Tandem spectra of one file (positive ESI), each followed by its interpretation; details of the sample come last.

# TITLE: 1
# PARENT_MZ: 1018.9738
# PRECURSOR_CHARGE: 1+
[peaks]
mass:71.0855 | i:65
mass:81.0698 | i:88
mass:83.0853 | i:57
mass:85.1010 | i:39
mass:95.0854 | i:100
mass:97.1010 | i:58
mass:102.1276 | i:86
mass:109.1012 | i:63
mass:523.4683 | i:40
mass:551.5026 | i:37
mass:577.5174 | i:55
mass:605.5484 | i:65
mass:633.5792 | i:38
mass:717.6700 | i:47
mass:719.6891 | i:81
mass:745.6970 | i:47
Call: Composition C65H128NO6+; not identified further. Likely class: Glycerolipids. CE 27.5.
Assigned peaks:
  71.0855: C5H11+
  81.0698: C6H9+
  83.0853: C6H11+
  85.1010: C6H13+
  95.0854: C7H11+
  97.1010: C7H13+
  109.1012: C8H13+
  577.5174: C37H69O4+
  605.5484: C39H73O4+
  633.5792: C41H77O4+
  719.6891: C47H91O4+

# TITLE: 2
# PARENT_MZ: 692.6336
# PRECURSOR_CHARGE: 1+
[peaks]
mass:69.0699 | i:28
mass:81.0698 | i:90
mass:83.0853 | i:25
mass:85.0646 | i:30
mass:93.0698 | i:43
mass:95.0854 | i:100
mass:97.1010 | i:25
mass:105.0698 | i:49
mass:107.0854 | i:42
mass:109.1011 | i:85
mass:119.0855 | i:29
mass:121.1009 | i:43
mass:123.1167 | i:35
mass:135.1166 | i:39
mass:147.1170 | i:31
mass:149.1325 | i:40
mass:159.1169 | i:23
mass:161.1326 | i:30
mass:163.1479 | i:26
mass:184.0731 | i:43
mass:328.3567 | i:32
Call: Precursor ion composition C47H82NO2+; no structure assigned. CE 27.5.
Assigned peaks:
  69.0699: C5H9+
  81.0698: C6H9+
  83.0853: C6H11+
  85.0646: C5H9O+
  93.0698: C7H9+
  95.0854: C7H11+
  97.1010: C7H13+
  105.0698: C8H9+
  107.0854: C8H11+
  109.1011: C8H13+
  119.0855: C9H11+
  135.1166: C10H15+
  147.1170: C11H15+
  149.1325: C11H17+
  159.1169: C12H15+
  161.1326: C12H17+
  163.1479: C12H19+
  328.3567: C21H46NO+

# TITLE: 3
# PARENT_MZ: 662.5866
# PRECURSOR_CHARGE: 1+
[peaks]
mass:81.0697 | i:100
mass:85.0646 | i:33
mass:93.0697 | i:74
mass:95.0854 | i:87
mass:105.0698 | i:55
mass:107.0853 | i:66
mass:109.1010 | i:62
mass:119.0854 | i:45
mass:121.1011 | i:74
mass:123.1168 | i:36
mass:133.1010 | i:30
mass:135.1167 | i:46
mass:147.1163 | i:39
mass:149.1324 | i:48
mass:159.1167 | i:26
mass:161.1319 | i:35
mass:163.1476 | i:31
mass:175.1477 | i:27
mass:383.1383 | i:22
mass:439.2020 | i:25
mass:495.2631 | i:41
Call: Tentative composition C45H76NO2+. CE 27.5.
Assigned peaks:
  81.0697: C6H9+
  85.0646: C5H9O+
  93.0697: C7H9+
  95.0854: C7H11+
  105.0698: C8H9+
  107.0853: C8H11+
  109.1010: C8H13+
  119.0854: C9H11+
  133.1010: C10H13+
  135.1167: C10H15+
  147.1163: C11H15+
  149.1324: C11H17+
  159.1167: C12H15+
  161.1319: C12H17+
  163.1476: C12H19+
  175.1477: C13H19+

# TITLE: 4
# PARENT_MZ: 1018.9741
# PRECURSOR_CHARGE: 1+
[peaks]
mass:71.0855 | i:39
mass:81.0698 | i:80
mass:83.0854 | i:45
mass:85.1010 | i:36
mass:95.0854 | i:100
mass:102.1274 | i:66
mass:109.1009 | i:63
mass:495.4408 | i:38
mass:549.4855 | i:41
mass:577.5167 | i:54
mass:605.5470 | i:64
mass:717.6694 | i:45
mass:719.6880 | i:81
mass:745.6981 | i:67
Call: Composition C65H128NO6+; not identified further. Likely class: Glycerolipids. CE 27.5.
Assigned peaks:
  71.0855: C5H11+
  81.0698: C6H9+
  83.0854: C6H11+
  85.1010: C6H13+
  95.0854: C7H11+
  109.1009: C8H13+
  495.4408: C31H59O4+
  577.5167: C37H69O4+

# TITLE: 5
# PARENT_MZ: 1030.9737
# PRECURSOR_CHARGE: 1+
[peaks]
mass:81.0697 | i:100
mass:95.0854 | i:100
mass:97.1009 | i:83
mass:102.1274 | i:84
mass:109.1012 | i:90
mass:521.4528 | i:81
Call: Composition C66H128NO6+; not identified further. Likely class: Glycerolipids. CE 27.5.
Assigned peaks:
  81.0697: C6H9+
  95.0854: C7H11+
  97.1009: C7H13+
  109.1012: C8H13+
